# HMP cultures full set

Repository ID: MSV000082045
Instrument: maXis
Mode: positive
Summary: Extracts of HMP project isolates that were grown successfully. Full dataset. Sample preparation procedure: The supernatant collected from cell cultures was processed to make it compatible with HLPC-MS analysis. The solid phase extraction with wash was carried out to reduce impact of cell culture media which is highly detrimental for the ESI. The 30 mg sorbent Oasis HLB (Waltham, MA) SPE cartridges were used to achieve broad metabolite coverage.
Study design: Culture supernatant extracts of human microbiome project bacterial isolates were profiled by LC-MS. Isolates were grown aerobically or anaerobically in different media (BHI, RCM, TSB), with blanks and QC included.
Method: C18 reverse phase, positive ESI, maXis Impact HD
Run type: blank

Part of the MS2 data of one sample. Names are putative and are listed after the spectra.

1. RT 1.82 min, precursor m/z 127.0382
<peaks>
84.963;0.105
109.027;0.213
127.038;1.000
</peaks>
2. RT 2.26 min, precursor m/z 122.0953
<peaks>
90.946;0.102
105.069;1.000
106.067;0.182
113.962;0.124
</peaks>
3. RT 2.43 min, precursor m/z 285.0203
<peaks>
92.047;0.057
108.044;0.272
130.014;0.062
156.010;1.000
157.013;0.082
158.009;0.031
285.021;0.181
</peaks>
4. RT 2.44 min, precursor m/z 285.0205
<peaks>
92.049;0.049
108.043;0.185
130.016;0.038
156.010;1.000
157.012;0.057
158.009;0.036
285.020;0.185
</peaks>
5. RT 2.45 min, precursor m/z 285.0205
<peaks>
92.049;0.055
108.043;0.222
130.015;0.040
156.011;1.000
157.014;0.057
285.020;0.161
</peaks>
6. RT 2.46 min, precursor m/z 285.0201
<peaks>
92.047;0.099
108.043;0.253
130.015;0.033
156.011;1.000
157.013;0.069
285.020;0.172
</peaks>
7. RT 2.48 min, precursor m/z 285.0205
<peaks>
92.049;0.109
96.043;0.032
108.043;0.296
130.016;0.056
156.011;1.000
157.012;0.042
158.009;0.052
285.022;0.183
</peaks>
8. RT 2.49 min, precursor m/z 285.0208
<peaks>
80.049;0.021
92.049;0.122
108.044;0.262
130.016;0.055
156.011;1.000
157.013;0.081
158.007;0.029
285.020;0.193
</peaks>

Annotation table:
1 (127.0382): Ion formula C6H7O3+; adduct and structure open.
Peaks: m/z 109.027 C6H5O2+ (loss of H2O) | m/z 127.038 C6H7O3+ precursor
2 (122.0953): Ion formula C8H12N+; adduct and structure open. Likely class: Benzene and substituted derivatives.
Peaks: m/z 105.069 C8H9+ (loss of NH3)
3 (285.0203): Sulfachloropyridazine, Nc1ccc(S(=O)(=O)Nc2ccc(Cl)nn2)cc1; C10H9ClN4O2S, [M+H]+. No standard was run. Likely class: Benzene and substituted derivatives.
Ranked candidates for C10H9ClN4O2S [M+H]+: Sulfachloropyridazine, Nc1ccc(S(=O)(=O)Nc2ccc(Cl)nn2)cc1, p=0.91 | Sulfaclozine, Nc1ccc(S(=O)(=O)Nc2cncc(Cl)n2)cc1, p=0.04 | none of these, p=0.05
Peaks: m/z 108.044 C6H6NO+ | m/z 156.010 C6H6NO2S+ | m/z 285.021 C10H10ClN4O2S+ precursor
4 (285.0205): Putatively Sulfachloropyridazine (C10H9ClN4O2S, [M+H]+): Nc1ccc(S(=O)(=O)Nc2ccc(Cl)nn2)cc1 Could also be Sulfaclozine (Nc1ccc(S(=O)(=O)Nc2cncc(Cl)n2)cc1). Compound class: Benzenoids / Benzene and substituted derivatives.
Peaks: m/z 92.049 C6H6N+ | m/z 130.016 C4H5ClN3+ | m/z 156.010 C6H6NO2S+ | m/z 285.020 C10H10ClN4O2S+ precursor
5 (285.0205): Sulfachloropyridazine, Nc1ccc(S(=O)(=O)Nc2ccc(Cl)nn2)cc1; C10H9ClN4O2S, [M+H]+. No standard was run. Likely class: Benzene and substituted derivatives.
Ranked candidates for C10H9ClN4O2S [M+H]+: Sulfachloropyridazine, Nc1ccc(S(=O)(=O)Nc2ccc(Cl)nn2)cc1, p=0.91 | Sulfaclozine, Nc1ccc(S(=O)(=O)Nc2cncc(Cl)n2)cc1, p=0.04 | none of these, p=0.05
Peaks: m/z 92.049 C6H6N+ | m/z 108.043 C6H6NO+ | m/z 156.011 C6H6NO2S+ | m/z 285.020 C10H10ClN4O2S+ precursor
6 (285.0201): Ion formula C10H10ClN4O2S+; adduct and structure open. Likely class: Benzene and substituted derivatives.
Peaks: m/z 108.043 C6H6NO+ | m/z 156.011 C6H6NO2S+ | m/z 285.020 C10H10ClN4O2S+ precursor
7 (285.0205): Sulfachloropyridazine, Nc1ccc(S(=O)(=O)Nc2ccc(Cl)nn2)cc1; C10H9ClN4O2S, [M+H]+. No standard was run. Likely class: Benzene and substituted derivatives.
Ranked candidates for C10H9ClN4O2S [M+H]+: Sulfachloropyridazine, Nc1ccc(S(=O)(=O)Nc2ccc(Cl)nn2)cc1, p=0.91 | Sulfaclozine, Nc1ccc(S(=O)(=O)Nc2cncc(Cl)n2)cc1, p=0.04 | none of these, p=0.05
Peaks: m/z 92.049 C6H6N+ | m/z 108.043 C6H6NO+ | m/z 130.016 C4H5ClN3+ | m/z 156.011 C6H6NO2S+ | m/z 285.022 C10H10ClN4O2S+ precursor
8 (285.0208): Sulfachloropyridazine, Nc1ccc(S(=O)(=O)Nc2ccc(Cl)nn2)cc1; C10H9ClN4O2S, [M+H]+. No standard was run. Likely class: Benzene and substituted derivatives.
Ranked candidates for C10H9ClN4O2S [M+H]+: Sulfachloropyridazine, Nc1ccc(S(=O)(=O)Nc2ccc(Cl)nn2)cc1, p=0.91 | Sulfaclozine, Nc1ccc(S(=O)(=O)Nc2cncc(Cl)n2)cc1, p=0.04 | none of these, p=0.05
Peaks: m/z 92.049 C6H6N+ | m/z 108.044 C6H6NO+ | m/z 130.016 C4H5ClN3+ | m/z 156.011 C6H6NO2S+ | m/z 285.020 C10H10ClN4O2S+ precursor
